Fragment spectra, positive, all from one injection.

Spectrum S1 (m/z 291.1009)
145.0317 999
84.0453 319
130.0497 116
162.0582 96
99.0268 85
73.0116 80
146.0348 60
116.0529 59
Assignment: The ion is C11H19N2O5S+. Likely class: Carboxylic acids and derivatives. RT = 65 s.
Peak formulas, by exact mass: 73.0116 = C3H5S+; 84.0453 = C4H6NO+; 99.0268 = C5H7S+; 116.0529 = C5H10NS+; 130.0497 = C5H8NO3+; 145.0317 = C6H9O2S+; 162.0582 = C6H12NO2S+

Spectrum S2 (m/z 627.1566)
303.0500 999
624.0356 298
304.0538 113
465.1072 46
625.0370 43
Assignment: The ion is C27H31O17+. Likely class: Flavonoids. RT = 188 s.
Peak formulas, by exact mass: 303.0500 = C15H11O7+
Possible structures (probability): Delphinidin 3,5-diglucoside, OCC1OC(Oc2cc3c(OC4OC(CO)C(O)C(O)C4O)cc(O)cc3[o+]c2-c2cc(O)c(O)c(O)c2)C(O)C(O)C1O as [M]+: 18%; q-Gal-glu, O=c1c(OC2OC(CO)C(O)C(O)C2O)c(-c2ccc(O)c(O)c2)oc2cc(OC3OC(CO)C(O)C(O)C3O)cc(O)c12 as [M+H]+: 8%; none of these: 74%

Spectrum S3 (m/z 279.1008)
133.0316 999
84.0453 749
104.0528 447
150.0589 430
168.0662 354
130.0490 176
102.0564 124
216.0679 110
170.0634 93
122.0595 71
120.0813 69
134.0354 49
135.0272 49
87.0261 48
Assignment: Tentative: gamma-Glutamylmethionine (C10H18N2O5S, [M+H]+), CSCCC(NC(=O)CCC(N)C(=O)O)C(=O)O, or a close isomer. Belongs to Organic acids and derivatives / Carboxylic acids and derivatives. RT = 30 s.
Peak formulas, by exact mass: 84.0453 = C4H6NO+; 87.0261 = C4H7S+; 104.0528 = C4H10NS+; 122.0595 = C7H8NO+; 130.0490 = C5H8NO3+; 133.0316 = C5H9O2S+; 150.0589 = C5H12NO2S+; 168.0662 = C8H10NO3+; 170.0634 = C8H12NOS+; 216.0679 = C9H14NO3S+

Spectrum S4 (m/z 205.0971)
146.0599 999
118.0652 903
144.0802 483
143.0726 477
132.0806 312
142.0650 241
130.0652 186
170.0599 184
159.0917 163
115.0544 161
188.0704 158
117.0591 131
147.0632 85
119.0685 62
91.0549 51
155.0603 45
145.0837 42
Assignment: C11H12N2O2, seen as [M+H]+. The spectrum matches Tryptophan, NC(Cc1c[nH]c2ccccc12)C(=O)O (MSI level 2). Class: Organoheterocyclic compounds > Indoles and derivatives. RT = 54 s.
Peak formulas, by exact mass: 91.0549 = C7H7+; 115.0544 = C9H7+; 118.0652 = C8H8N+ (piece *c1c[nH]c2ccccc12); 130.0652 = C9H8N+ indolylmethyl (quinolinium); 132.0806 = C9H10N+ (piece *Cc1c[nH]c2ccccc12); 142.0650 = C10H8N+; 143.0726 = C10H9N+•; 144.0802 = C10H10N+; 146.0599 = C9H8NO+; 159.0917 = C10H11N2+ tryptophan immonium; 170.0599 = C11H8NO+; 188.0704 = C11H10NO2+

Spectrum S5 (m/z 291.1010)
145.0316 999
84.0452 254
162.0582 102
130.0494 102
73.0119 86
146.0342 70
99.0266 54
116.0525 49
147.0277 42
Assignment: The ion is C11H19N2O5S+. Likely class: Carboxylic acids and derivatives. RT = 64 s.
Peak formulas, by exact mass: 84.0452 = C4H6NO+; 99.0266 = C5H7S+; 116.0525 = C5H10NS+; 130.0494 = C5H8NO3+; 145.0316 = C6H9O2S+; 162.0582 = C6H12NO2S+

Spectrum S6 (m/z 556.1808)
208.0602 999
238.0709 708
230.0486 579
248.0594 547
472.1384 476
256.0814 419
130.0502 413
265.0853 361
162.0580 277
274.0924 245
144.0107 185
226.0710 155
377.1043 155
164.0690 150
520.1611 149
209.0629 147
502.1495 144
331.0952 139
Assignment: C20H34N3O13S+; most likely C20H33N3O13S as [M+H]+. No structure assigned. Likely class: Carboxylic acids and derivatives. RT = 36 s.
Peak formulas, by exact mass: 130.0502 = C5H8NO3+; 144.0107 = C5H6NO2S+; 162.0580 = C6H12NO2S+; 208.0602 = C10H10NO4+; 226.0710 = C10H12NO5+; 230.0486 = C9H12NO4S+; 238.0709 = C11H12NO5+; 248.0594 = C9H14NO5S+; 256.0814 = C11H14NO6+; 274.0924 = C11H16NO7+; 331.0952 = C13H19N2O6S+; 472.1384 = C19H26N3O9S+; 502.1495 = C20H28N3O10S+; 520.1611 = C20H30N3O11S+

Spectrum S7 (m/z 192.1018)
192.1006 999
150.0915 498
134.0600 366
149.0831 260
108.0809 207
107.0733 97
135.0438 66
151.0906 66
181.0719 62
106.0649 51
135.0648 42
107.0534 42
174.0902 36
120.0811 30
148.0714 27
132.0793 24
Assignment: The ion is C11H14NO2+. Likely class: Pyridines and derivatives. RT = 164 s.
Peak formulas, by exact mass: 106.0649 = C7H8N+; 107.0733 = C7H9N+•; 108.0809 = C7H10N+; 120.0811 = C8H10N+; 134.0600 = C8H8NO+; 135.0438 = C8H7O2+; 149.0831 = C9H11NO+•; 150.0915 = C9H12NO+; 192.1006 = C11H14NO2+ (precursor)

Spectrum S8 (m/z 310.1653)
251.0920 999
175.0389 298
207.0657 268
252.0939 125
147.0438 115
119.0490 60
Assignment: C16H24NO5, seen as [M]+. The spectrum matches Sinapine, COc1cc(C=CC(=O)OCC[N+](C)(C)C)cc(OC)c1O (MSI level 2). Class: Cinnamic acids and derivatives. RT = 189 s.
Peak formulas, by exact mass: 119.0490 = C8H7O+; 147.0438 = C9H7O2+ coumaroyl acylium; 207.0657 = C11H11O4+ (piece *C(=O)C=Cc1cc(OC)c(O)c(OC)c1); 251.0920 = C13H15O5+ (piece *CCOC(=O)C=Cc1cc(OC)c(O)c(OC)c1)

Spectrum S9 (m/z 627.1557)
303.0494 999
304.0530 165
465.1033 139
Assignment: The ion is C27H31O17+. Likely class: Flavonoids. RT = 205 s.
Peak formulas, by exact mass: 303.0494 = C15H11O7+; 465.1033 = C21H21O12+
Possible structures (probability): Delphinidin 3,5-diglucoside, OCC1OC(Oc2cc3c(OC4OC(CO)C(O)C(O)C4O)cc(O)cc3[o+]c2-c2cc(O)c(O)c(O)c2)C(O)C(O)C1O as [M]+: 18%; q-Gal-glu, O=c1c(OC2OC(CO)C(O)C(O)C2O)c(-c2ccc(O)c(O)c2)oc2cc(OC3OC(CO)C(O)C(O)C3O)cc(O)c12 as [M+H]+: 8%; none of these: 74%

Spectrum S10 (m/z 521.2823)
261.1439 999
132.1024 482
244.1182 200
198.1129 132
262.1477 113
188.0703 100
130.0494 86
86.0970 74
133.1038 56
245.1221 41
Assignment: The ion is C22H41N4O10+. Likely class: Carboxylic acids and derivatives. RT = 60 s.
Peak formulas, by exact mass: 86.0970 = C5H12N+; 130.0494 = C5H8NO3+; 132.1024 = C6H14NO2+; 188.0703 = C11H10NO2+; 198.1129 = C10H16NO3+; 244.1182 = C11H18NO5+; 261.1439 = C11H21N2O5+

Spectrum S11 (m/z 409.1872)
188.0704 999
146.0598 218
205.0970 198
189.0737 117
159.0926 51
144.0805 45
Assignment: The ion is C22H25N4O4+. Likely class: Indoles and derivatives. RT = 56 s.
Peak formulas, by exact mass: 144.0805 = C10H10N+; 146.0598 = C9H8NO+; 159.0926 = C10H11N2+; 188.0704 = C11H10NO2+; 205.0970 = C11H13N2O2+
Possible structures for C11H12N2O2 [2M+H]+ (probability): Tryptophan, NC(Cc1c[nH]c2ccccc12)C(=O)O: 30%; none of these: 70%

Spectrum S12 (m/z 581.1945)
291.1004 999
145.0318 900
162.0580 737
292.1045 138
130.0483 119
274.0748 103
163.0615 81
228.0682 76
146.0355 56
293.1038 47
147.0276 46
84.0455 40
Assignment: The ion is C22H37N4O10S2+. Likely class: Carboxylic acids and derivatives. RT = 67 s.
Peak formulas, by exact mass: 145.0318 = C6H9O2S+; 162.0580 = C6H12NO2S+; 274.0748 = C11H16NO5S+

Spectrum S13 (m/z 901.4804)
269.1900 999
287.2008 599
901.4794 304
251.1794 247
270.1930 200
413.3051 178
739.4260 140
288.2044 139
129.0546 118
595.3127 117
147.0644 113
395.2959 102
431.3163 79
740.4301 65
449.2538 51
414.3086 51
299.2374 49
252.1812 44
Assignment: The ion is C45H73O18+. Likely class: Steroids and steroid derivatives. RT = 250 s.
Peak formulas, by exact mass: 129.0546 = C6H9O3+; 147.0644 = C6H11O4+; 251.1794 = C19H23+; 269.1900 = C19H25O+; 287.2008 = C19H27O2+; 299.2374 = C21H31O+; 395.2959 = C27H39O2+; 413.3051 = C27H41O3+; 431.3163 = C27H43O4+; 449.2538 = C25H37O7+; 595.3127 = C31H47O11+; 739.4260 = C39H63O13+; 901.4794 = C45H73O18+ (precursor)
Possible structures (probability): CC(CCC1(O)OC2CC3C4CC=C5CC(O)CC(OC6OC(CO)C(O)C(O)C6O)C5(C)C4CCC3(C)C2C1C)COC1OC(CO)C(O)C(O)C1OC1OC(C)C(O)C(O)C1O as [M+H-H2O]+: 15%; CC(CCC1(O)OC2CC3C4CC=C5CC(O)CC(OC6OC(CO)C(O)C(O)C6OC6OC(C)C(O)C(O)C6O)C5(C)C4CCC3(C)C2C1C)COC1OC(CO)C(O)C(O)C1O as [M+H-H2O]+: 9%; CC(CCC1(O)OC2CC3C4=CC=C5CC(OC6OC(CO)C(O)C(O)C6OC6OC(C)C(O)C(O)C6O)CCC5(C)C4CCC3(C)C2C1C)COC1OC(CO)C(O)C(O)C1O as [M+H]+: 8%; CC1CCC2(OC1)OC1CC3C4CC=C5CC(OC6OC(CO)C(O)C(OC7OC(CO)C(O)C(O)C7O)C6OC6OC(C)C(O)C(O)C6O)CC(O)C5(C)C4CCC3(C)C1C2C as [M+H]+: 4%; CC(CCC1(O)OC2CC3C4CC=C5CC(OC6OC(CO)C(O)C(O)C6OC6OC(C)C(O)C(O)C6O)CC(O)C5(C)C4CCC3(C)C2C1C)COC1OC(CO)C(O)C(O)C1O as [M+H-H2O]+ (in silico): 3%; none of these: 61%

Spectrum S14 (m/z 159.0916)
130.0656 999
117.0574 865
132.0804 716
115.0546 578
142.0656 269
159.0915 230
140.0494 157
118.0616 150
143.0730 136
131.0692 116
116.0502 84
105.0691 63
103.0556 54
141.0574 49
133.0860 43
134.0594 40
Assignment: C10H11N2+; most likely C10H10N2 as [M+H]+. No structure assigned. Likely class: Indoles and derivatives. RT = 55 s.
Peak formulas, by exact mass: 105.0691 = C8H9+; 115.0546 = C9H7+; 116.0502 = C8H6N+; 117.0574 = C8H7N+•; 130.0656 = C9H8N+; 132.0804 = C9H10N+; 142.0656 = C10H8N+; 143.0730 = C10H9N+•; 159.0915 = C10H11N2+ (precursor)
Possible structures for C10H10N2 [M+H]+ (probability): 1,2,3,4-tetrahydropyrrolo[2,3-b]indole, c1ccc2c3c([nH]c2c1)NCC3: 39%; 3-(aziridin-2-yl)-1H-indole, c1ccc2c(C3CN3)c[nH]c2c1: 10%; 2-(1H-indol-3-yl)ethanimine, N=CCc1c[nH]c2ccccc12: 6%; none of these: 45%

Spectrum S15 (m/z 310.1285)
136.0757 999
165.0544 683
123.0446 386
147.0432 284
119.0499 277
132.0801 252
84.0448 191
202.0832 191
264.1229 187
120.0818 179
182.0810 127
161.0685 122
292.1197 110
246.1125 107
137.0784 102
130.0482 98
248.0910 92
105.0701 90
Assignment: C15H20NO6+; most likely C15H19NO6 as [M+H]+. No structure assigned. Likely class: Carboxylic acids and derivatives. RT = 35 s.
Peak formulas, by exact mass: 84.0448 = C4H6NO+; 105.0701 = C8H9+; 119.0499 = C8H7O+; 120.0818 = C8H10N+; 123.0446 = C7H7O2+; 132.0801 = C9H10N+; 136.0757 = C8H10NO+; 147.0432 = C9H7O2+; 165.0544 = C9H9O3+; 182.0810 = C9H12NO3+; 246.1125 = C14H16NO3+; 248.0910 = C13H14NO4+; 264.1229 = C14H18NO4+; 292.1197 = C15H18NO5+
Possible structures for C15H19NO6 [M+H]+ (probability): CC(CCC(=O)NC(Cc1ccc(O)cc1)C(=O)O)C(=O)O (in silico): 7%; O=C(O)CCCCC(=O)NC(Cc1ccc(O)cc1)C(=O)O (in silico): 7%; none of these: 86%

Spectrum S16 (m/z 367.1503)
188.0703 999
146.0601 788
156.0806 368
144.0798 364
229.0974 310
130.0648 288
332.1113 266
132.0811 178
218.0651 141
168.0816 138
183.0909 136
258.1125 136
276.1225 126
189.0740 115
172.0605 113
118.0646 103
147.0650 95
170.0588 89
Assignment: 1-beta-D-Glucopyranosyl-L-tryptophan, C17H22N2O7, [M+H]+, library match (level 2). SMILES NC(Cc1cn(C2OC(CO)C(O)C(O)C2O)c2ccccc12)C(=O)O. Belongs to Nucleosides, nucleotides, and analogues > Nucleoside and nucleotide analogues. RT = 51 s.
Peak formulas, by exact mass: 118.0646 = C8H8N+; 130.0648 = C9H8N+ indolylmethyl (quinolinium); 132.0811 = C9H10N+; 146.0601 = C9H8NO+; 156.0806 = C11H10N+; 168.0816 = C12H10N+; 172.0605 = C7H10NO4+; 183.0909 = C12H11N2+; 188.0703 = C11H10NO2+; 218.0651 = C8H12NO6+; 229.0974 = C13H13N2O2+; 258.1125 = C15H16NO3+; 276.1225 = C15H18NO4+; 332.1113 = C17H18NO6+

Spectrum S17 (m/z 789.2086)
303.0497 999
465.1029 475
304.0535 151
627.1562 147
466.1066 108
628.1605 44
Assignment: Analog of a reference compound (CC1OC(OCC2OC(Oc3c(-c4ccc(O)c(O)c4)oc4cc(OC5OC(CO)C(O)C(O)C5O)cc(O)c4c3=O)C(O)C(O)C2O)C(O)C(O)C1O); mass difference +15.9949, +O. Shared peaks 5, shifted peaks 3. Ion C33H41O22+, neutral C33H40O22. Likely change: an extra oxygen (hydroxylated or oxidized form). The scaffold is a hypothesis. RT = 171 s.
Peak formulas, by exact mass: 303.0497 = C15H11O7+; 465.1029 = C21H21O12+; 627.1562 = C27H31O17+

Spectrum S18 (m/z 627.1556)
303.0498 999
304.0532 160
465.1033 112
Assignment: The ion is C27H31O17+. Likely class: Flavonoids. RT = 212 s.
Peak formulas, by exact mass: 303.0498 = C15H11O7+; 465.1033 = C21H21O12+
Possible structures (probability): Delphinidin 3,5-diglucoside, OCC1OC(Oc2cc3c(OC4OC(CO)C(O)C(O)C4O)cc(O)cc3[o+]c2-c2cc(O)c(O)c(O)c2)C(O)C(O)C1O as [M]+: 18%; q-Gal-glu, O=c1c(OC2OC(CO)C(O)C(O)C2O)c(-c2ccc(O)c(O)c2)oc2cc(OC3OC(CO)C(O)C(O)C3O)cc(O)c12 as [M+H]+: 8%; none of these: 74%

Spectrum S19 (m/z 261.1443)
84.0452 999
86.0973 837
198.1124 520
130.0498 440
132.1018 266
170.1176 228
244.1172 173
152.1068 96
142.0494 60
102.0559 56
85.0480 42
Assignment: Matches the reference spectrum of gamma-Glutamylleucine. Formula C11H20N2O5, ion [M+H]+, structure CC(C)CC(N=C(O)CCC(N)C(=O)O)C(=O)O. Isomers are not excluded. Belongs to Organic acids and derivatives / Carboxylic acids and derivatives. RT = 57 s.
Peak formulas, by exact mass: 84.0452 = C4H6NO+; 86.0973 = C5H12N+; 130.0498 = C5H8NO3+; 132.1018 = C6H14NO2+; 142.0494 = C6H8NO3+; 152.1068 = C9H14NO+; 170.1176 = C9H16NO2+; 198.1124 = C10H16NO3+

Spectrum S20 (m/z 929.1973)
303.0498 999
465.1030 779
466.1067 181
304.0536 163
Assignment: The ion is C42H41O24+. Likely class: Flavonoids. RT = 245 s.
Peak formulas, by exact mass: 303.0498 = C15H11O7+; 465.1030 = C21H21O12+

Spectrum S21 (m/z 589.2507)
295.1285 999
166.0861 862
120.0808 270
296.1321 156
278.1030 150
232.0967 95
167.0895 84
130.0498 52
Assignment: The ion is C28H37N4O10+. Likely class: Carboxylic acids and derivatives. RT = 90 s.
Peak formulas, by exact mass: 120.0808 = C8H10N+; 130.0498 = C5H8NO3+; 166.0861 = C9H12NO2+; 232.0967 = C13H14NO3+; 278.1030 = C14H16NO5+; 295.1285 = C14H19N2O5+

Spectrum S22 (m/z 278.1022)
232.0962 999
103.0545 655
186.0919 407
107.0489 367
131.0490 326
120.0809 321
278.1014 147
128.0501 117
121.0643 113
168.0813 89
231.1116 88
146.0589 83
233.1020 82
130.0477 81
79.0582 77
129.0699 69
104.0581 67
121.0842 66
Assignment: The ion is C14H16NO5+. Likely class: Carboxylic acids and derivatives. RT = 90 s.
Peak formulas, by exact mass: 103.0545 = C8H7+; 107.0489 = C7H7O+; 120.0809 = C8H10N+; 121.0643 = C8H9O+; 128.0501 = C9H6N+; 129.0699 = C10H9+; 131.0490 = C9H7O+; 168.0813 = C12H10N+; 186.0919 = C12H12NO+; 232.0962 = C13H14NO3+; 278.1014 = C14H16NO5+ (precursor)

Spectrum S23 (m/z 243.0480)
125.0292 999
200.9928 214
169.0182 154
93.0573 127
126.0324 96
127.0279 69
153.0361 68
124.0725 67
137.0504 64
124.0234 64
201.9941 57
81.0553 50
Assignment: No annotation. RT = 205 s

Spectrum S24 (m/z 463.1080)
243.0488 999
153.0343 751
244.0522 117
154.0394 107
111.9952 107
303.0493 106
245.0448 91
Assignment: Unknown. RT = 240 s

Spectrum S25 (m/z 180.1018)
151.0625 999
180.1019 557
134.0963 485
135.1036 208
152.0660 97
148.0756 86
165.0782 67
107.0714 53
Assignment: C10H14NO2+; most likely C10H13NO2 as [M+H]+. No structure assigned. Likely class: Pyridines and derivatives. RT = 33 s.
Peak formulas, by exact mass: 134.0963 = C9H12N+; 135.1036 = C9H13N+•; 148.0756 = C9H10NO+; 151.0625 = C8H9NO2+•; 180.1019 = C10H14NO2+ (precursor)

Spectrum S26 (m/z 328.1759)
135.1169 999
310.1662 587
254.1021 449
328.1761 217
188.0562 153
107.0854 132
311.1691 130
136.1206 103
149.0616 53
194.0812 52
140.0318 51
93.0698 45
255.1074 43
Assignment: C16H26NO6+; most likely C16H25NO6 as [M+H]+. No structure assigned. RT = 190 s.
Peak formulas, by exact mass: 93.0698 = C7H9+; 107.0854 = C8H11+; 135.1169 = C10H15+; 188.0562 = C7H10NO5+; 194.0812 = C10H12NO3+; 254.1021 = C12H16NO5+; 310.1662 = C16H24NO5+; 328.1761 = C16H26NO6+ (precursor)

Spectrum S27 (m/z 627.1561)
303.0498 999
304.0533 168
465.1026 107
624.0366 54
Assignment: The ion is C27H31O17+. Likely class: Flavonoids. RT = 207 s.
Peak formulas, by exact mass: 303.0498 = C15H11O7+; 465.1026 = C21H21O12+
Possible structures (probability): Delphinidin 3,5-diglucoside, OCC1OC(Oc2cc3c(OC4OC(CO)C(O)C(O)C4O)cc(O)cc3[o+]c2-c2cc(O)c(O)c(O)c2)C(O)C(O)C1O as [M]+: 18%; q-Gal-glu, O=c1c(OC2OC(CO)C(O)C(O)C2O)c(-c2ccc(O)c(O)c2)oc2cc(OC3OC(CO)C(O)C(O)C3O)cc(O)c12 as [M+H]+: 8%; none of these: 74%

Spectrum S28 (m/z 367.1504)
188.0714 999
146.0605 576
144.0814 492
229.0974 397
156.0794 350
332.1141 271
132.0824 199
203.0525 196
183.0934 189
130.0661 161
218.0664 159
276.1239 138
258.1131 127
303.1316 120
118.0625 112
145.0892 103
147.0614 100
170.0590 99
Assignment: Level 3: C17H22N2O7 | [M+H]+ | 1-beta-D-Glucopyranosyl-L-tryptophan or isomer | NC(Cc1cn(C2OC(CO)C(O)C(O)C2O)c2ccccc12)C(=O)O. Compound class: Nucleoside and nucleotide analogues. RT = 49 s.
Peak formulas, by exact mass: 130.0661 = C9H8N+; 144.0814 = C10H10N+; 146.0605 = C9H8NO+; 188.0714 = C11H10NO2+; 218.0664 = C8H12NO6+; 229.0974 = C13H13N2O2+; 258.1131 = C15H16NO3+; 276.1239 = C15H18NO4+; 303.1316 = C13H21NO7+•; 332.1141 = C17H18NO6+

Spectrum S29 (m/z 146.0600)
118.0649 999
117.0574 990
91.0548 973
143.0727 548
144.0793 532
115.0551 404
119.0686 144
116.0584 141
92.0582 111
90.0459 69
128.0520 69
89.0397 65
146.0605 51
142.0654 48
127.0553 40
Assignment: The ion is C9H8NO+. Likely class: Indoles and derivatives. Possibly formed in the source. RT = 56 s.
Peak formulas, by exact mass: 91.0548 = C7H7+; 117.0574 = C8H7N+•; 118.0649 = C8H8N+; 146.0605 = C9H8NO+ (precursor)

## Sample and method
Source given for the study: food metagenome
Mass spectrometer: maXis
Method: dilution 1x
Material: onion
Data set: GFOP - subsets - Qemistree
Accession: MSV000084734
